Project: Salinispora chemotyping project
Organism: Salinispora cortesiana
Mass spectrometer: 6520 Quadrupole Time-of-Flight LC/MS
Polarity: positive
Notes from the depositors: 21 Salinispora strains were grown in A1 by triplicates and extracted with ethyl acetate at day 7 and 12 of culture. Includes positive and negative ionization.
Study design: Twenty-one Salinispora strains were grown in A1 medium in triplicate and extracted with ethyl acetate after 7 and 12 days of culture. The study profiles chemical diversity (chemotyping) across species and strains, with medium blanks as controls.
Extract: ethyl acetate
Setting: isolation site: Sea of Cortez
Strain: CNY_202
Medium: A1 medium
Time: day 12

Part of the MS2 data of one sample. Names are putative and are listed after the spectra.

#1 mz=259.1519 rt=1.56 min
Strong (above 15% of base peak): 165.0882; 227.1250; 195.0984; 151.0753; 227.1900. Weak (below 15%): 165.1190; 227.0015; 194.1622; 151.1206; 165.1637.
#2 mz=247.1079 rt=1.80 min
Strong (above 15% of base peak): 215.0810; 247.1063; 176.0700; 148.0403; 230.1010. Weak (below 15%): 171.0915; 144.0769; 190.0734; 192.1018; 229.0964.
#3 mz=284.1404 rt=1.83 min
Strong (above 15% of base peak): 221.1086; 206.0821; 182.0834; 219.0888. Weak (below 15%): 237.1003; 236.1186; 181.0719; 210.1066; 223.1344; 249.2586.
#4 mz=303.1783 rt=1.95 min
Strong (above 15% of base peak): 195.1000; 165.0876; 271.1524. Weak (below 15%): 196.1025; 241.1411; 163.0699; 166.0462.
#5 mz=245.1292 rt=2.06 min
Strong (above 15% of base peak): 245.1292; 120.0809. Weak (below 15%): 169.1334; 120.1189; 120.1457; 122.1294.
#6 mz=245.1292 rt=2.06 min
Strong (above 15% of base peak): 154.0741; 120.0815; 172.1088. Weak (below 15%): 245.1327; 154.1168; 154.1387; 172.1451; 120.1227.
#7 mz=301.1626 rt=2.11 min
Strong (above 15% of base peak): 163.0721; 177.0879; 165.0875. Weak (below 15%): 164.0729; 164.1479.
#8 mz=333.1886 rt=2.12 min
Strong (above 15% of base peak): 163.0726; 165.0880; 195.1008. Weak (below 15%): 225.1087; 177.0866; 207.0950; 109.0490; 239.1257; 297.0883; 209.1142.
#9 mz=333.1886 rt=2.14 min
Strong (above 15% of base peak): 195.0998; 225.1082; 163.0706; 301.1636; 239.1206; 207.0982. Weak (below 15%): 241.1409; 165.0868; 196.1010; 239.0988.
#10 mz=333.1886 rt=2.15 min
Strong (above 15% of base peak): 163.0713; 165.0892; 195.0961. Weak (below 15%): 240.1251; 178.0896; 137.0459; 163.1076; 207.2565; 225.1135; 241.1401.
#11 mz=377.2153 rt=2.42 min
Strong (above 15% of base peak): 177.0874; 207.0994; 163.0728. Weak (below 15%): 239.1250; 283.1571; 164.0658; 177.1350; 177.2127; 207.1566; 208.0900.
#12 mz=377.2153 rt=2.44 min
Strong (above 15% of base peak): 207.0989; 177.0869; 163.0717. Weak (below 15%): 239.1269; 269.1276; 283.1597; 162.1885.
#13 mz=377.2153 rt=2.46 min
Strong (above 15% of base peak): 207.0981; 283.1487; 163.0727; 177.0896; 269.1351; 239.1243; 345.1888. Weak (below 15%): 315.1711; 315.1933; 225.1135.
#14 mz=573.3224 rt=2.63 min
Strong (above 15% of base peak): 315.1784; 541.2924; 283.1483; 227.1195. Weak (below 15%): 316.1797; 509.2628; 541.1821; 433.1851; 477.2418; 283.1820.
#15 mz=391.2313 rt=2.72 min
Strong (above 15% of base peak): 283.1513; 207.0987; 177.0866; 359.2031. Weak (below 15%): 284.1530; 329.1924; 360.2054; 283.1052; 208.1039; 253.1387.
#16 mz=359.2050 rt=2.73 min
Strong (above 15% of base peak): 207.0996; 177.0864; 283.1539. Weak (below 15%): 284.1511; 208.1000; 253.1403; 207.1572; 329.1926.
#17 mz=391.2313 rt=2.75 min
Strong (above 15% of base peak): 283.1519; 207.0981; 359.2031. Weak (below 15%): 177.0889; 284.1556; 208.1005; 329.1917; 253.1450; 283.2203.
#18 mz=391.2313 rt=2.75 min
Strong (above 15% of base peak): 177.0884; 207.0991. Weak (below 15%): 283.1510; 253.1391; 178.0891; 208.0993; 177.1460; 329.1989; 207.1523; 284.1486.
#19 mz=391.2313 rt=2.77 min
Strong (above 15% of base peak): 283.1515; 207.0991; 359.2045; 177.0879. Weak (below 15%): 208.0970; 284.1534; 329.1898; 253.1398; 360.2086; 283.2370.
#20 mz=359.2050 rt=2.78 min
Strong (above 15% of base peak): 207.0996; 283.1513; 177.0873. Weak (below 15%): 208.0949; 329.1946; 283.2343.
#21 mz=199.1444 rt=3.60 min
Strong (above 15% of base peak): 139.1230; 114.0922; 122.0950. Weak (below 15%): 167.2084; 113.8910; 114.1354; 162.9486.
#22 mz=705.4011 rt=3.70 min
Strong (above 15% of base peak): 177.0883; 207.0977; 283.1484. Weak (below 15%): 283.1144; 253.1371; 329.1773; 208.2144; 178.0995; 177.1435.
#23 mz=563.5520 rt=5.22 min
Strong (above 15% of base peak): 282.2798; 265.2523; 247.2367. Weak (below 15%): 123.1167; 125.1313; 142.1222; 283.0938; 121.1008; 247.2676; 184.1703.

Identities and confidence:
1 (259.1519): Likely formula C9H18N6O3 ([M+H]+, ion C9H19N6O3+). Class: Triazines.
Fragment ions: 165.0882 = C6H9N6+ (C3H10O3 lost); 195.0984 = C7H11N6O+ (C2H8O2 lost); 227.1250 = C8H15N6O2+ (CH4O lost)
Possible structures for C9H18N6O3 [M+H]+ (probability): COCNc1nc(NCOC)nc(NCOC)n1 (0.45); COCNc1nc(N)nc(N(COC)COC)n1 (0.24); something else (0.31)
2 (247.1079): Likely formula C13H14N2O3 ([M+H]+, ion C13H15N2O3+). Confidence 0.84.
Fragment ions: 148.0403 = C8H6NO2+ (C5H9NO lost); 171.0915 = C11H11N2+ (C2H4O3 lost); 176.0700 = C10H10NO2+ (C3H5NO lost); 190.0734 = C10H10N2O2+•; 192.1018 = C11H14NO2+ (C2HNO lost); 215.0810 = C12H11N2O2+ (CH4O lost); 229.0964 = C13H13N2O2+ (H2O lost); 247.1063 = C13H15N2O3+ precursor
3 (284.1404): Likely formula C16H17N3O2 ([M+H]+, ion C16H18N3O2+). Confidence 0.90.
Fragment ions: 182.0834 = C12H10N2+•; 206.0821 = C14H10N2+•; 221.1086 = C15H13N2+ (CH5NO2 lost); 236.1186 = C15H14N3+ (CH4O2 lost); 237.1003 = C15H13N2O+ (CH5NO lost)
4 (303.1783): Composition C11H23N6O4+; not identified further. Confidence 0.90.
Fragment ions: 195.1000 = C9H13N3O2+•; 241.1411 = C9H17N6O2+ (C2H6O2 lost); 271.1524 = C10H19N6O3+ (CH4O lost)
5 (245.1292): Likely formula C14H16N2O2 ([M+H]+, ion C14H17N2O2+).
Fragment ions: 120.0809 = C8H10N+; 245.1292 = C14H17N2O2+ precursor
Possible structures for C14H16N2O2 [M+H]+ (probability): cyclo(L-Phe-D-Pro), O=C1NC(Cc2ccccc2)C(=O)N2CCCC12 (0.34); something else (0.66)
6 (245.1292): Composition C14H17N2O2+; not identified further. Class: Carboxylic acids and derivatives.
Fragment ions: 120.0815 = C8H10N+; 154.0741 = C7H10N2O2+•
7 (301.1626): Likely formula C11H20N6O4 ([M+H]+, ion C11H21N6O4+). Confidence 0.92.
Fragment ions: 177.0879 = C6H13N2O4+
Possible structures (probability): COCNc1nc(N(CO)COC)nc(N(CO)COC)n1 as [M+H-H2O]+ (0.18); COCNc1nc(NC(C)=O)nc(N(COC)COC)n1 as [M+H]+ (0.07); COCN(CO)c1nc(NCO)nc(N(COC)COC)n1 as [M+H-H2O]+ (0.06); COCNc1nc(N(C)COC)nc(N(C=O)COC)n1 as [M+H]+ (0.04); something else (0.65)
8 (333.1886): Likely formula C12H24N6O5 ([M+H]+, ion C12H25N6O5+). Confidence 0.96.
Fragment ions: 109.0490 = C3H9O4+; 163.0726 = C6H7N6+; 165.0880 = C6H9N6+; 209.1142 = C7H17N2O5+; 225.1087 = C10H15N3O3+•; 239.1257 = C9H15N6O2+ (C3H10O3 lost)
Possible structures for C12H24N6O5 [M+H]+ (probability): COCN(COC)c1nc(NCO)nc(N(COC)COC)n1 (0.47); COCNc1nc(N(CO)COC)nc(N(COC)COC)n1 (0.30); something else (0.23)
9 (333.1886): Likely formula C12H24N6O5 ([M+H]+, ion C12H25N6O5+). Confidence 0.94.
Fragment ions: 163.0706 = C5H11N2O4+; 207.0982 = C7H15N2O5+; 241.1409 = C9H17N6O2+ (C3H8O3 lost)
Possible structures for C12H24N6O5 [M+H]+ (probability): COCN(COC)c1nc(NCO)nc(N(COC)COC)n1 (0.47); COCNc1nc(N(CO)COC)nc(N(COC)COC)n1 (0.30); something else (0.23)
10 (333.1886): Likely formula C12H24N6O5 ([M+H]+, ion C12H25N6O5+).
Fragment ions: 137.0459 = C5H5N4O+; 163.1076 = C6H15N2O3+
Possible structures for C12H24N6O5 [M+H]+ (probability): COCN(COC)c1nc(NCO)nc(N(COC)COC)n1 (0.47); COCNc1nc(N(CO)COC)nc(N(COC)COC)n1 (0.30); something else (0.23)
11 (377.2153): C14H28N6O6, [M+H]+, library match (level 2). SMILES COCN(CO)c1nc(N(COC)COC)nc(N(COC)COC)n1.
Fragment ions: 163.0728 = C6H7N6+; 207.0994 = C8H11N6O+; 239.1250 = C8H19N2O6+
12 (377.2153): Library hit: COCN(CO)c1nc(N(COC)COC)nc(N(COC)COC)n1; C14H28N6O6; [M+H]+.
Fragment ions: 207.0989 = C8H11N6O+
13 (377.2153): C14H28N6O6, [M+H]+: COCN(CO)c1nc(N(COC)COC)nc(N(COC)COC)n1 or an isomer (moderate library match).
Fragment ions: 163.0727 = C6H7N6+; 239.1243 = C8H19N2O6+; 269.1351 = C12H19N3O4+•
14 (573.3224): Unknown.
15 (391.2313): Level 2: Hexa(methoxymethyl)melamine | C15H30N6O6 | [M+H]+ | COCN(COC)c1nc(N(COC)COC)nc(N(COC)COC)n1. Compound class: Organic nitrogen compounds / Organonitrogen compounds.
Fragment ions: 177.0866 = C6H13N2O4+; 253.1387 = C9H21N2O6+; 283.1513 = C13H21N3O4+•; 329.1924 = C13H25N6O4+ (C2H6O2 lost); 359.2031 = C14H27N6O5+ (CH4O lost)
16 (359.2050): Composition C14H27N6O5+; not identified further. Class: Organonitrogen compounds. Confidence 0.97.
Fragment ions: 177.0864 = C6H13N2O4+; 207.0996 = C10H13N3O2+•; 253.1403 = C10H17N6O2+; 283.1539 = C13H21N3O4+•
Possible structures for C14H28N6O6 [M+H-H2O]+ (probability): COCN(CO)c1nc(N(COC)COC)nc(N(COC)COC)n1 (0.30); something else (0.70)
17 (391.2313): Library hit: Hexa(methoxymethyl)melamine; C15H30N6O6; [M+H]+; COCN(COC)c1nc(N(COC)COC)nc(N(COC)COC)n1. Belongs to Organonitrogen compounds.
Fragment ions: 177.0889 = C7H9N6+; 283.1519 = C13H21N3O4+•; 329.1917 = C13H25N6O4+ (C2H6O2 lost); 359.2031 = C14H27N6O5+ (CH4O lost)
18 (391.2313): [M+H]+ of Hexa(methoxymethyl)melamine (C15H30N6O6); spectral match. COCN(COC)c1nc(N(COC)COC)nc(N(COC)COC)n1 A positional isomer or stereoisomer could give the same spectrum. (Organonitrogen compounds).
Fragment ions: 177.0884 = C7H9N6+; 207.0991 = C8H11N6O+; 253.1391 = C9H21N2O6+; 283.1510 = C13H21N3O4+•
19 (391.2313): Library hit: Hexa(methoxymethyl)melamine; C15H30N6O6; [M+H]+; COCN(COC)c1nc(N(COC)COC)nc(N(COC)COC)n1. (Organic nitrogen compounds / Organonitrogen compounds).
Fragment ions: 207.0991 = C8H11N6O+; 253.1398 = C9H21N2O6+; 283.1515 = C13H21N3O4+•; 359.2045 = C14H27N6O5+ (CH4O lost)
20 (359.2050): Composition C14H27N6O5+; not identified further. Class: Organonitrogen compounds.
Fragment ions: 283.1513 = C11H19N6O3+ (C3H8O2 lost); 329.1946 = C13H25N6O4+ (CH2O lost)
Possible structures for C14H28N6O6 [M+H-H2O]+ (probability): COCN(CO)c1nc(N(COC)COC)nc(N(COC)COC)n1 (0.30); something else (0.70)
21 (199.1444): Composition C10H19N2O2+; not identified further. Confidence 0.99.
Fragment ions: 114.0922 = C6H12NO+ (C4H7NO lost); 122.0950 = C8H12N+ (C2H7NO2 lost); 139.1230 = C8H15N2+ (C2H4O2 lost)
Possible structures for C10H18N2O2 [M+H]+ (probability): N-(4-acetamidobutyl)-2-methylprop-2-enamide, C=C(C)C(=O)NCCCCNC(C)=O (0.12); Slaframine, CC(=O)OC1CCN2CC(N)CCC12 (0.04); something else (0.84)
22 (705.4011): Formula C44H50F2N4O2 ([M+H]+), rings plus double bonds: 21. No structure assigned.
Fragment ions: 177.0883 = C9H11N3O+•; 207.0977 = C13H13F2+; 253.1371 = C18H18F+; 283.1144 = C18H16FO2+
23 (563.5520): Composition C36H71N2O2+; not identified further. Class: Fatty Acyls.
Fragment ions: 123.1167 = C9H15+; 125.1313 = C9H17+; 142.1222 = C8H16NO+; 247.2367 = C13H31N2O2+; 265.2523 = C18H33O+; 282.2798 = C18H36NO+
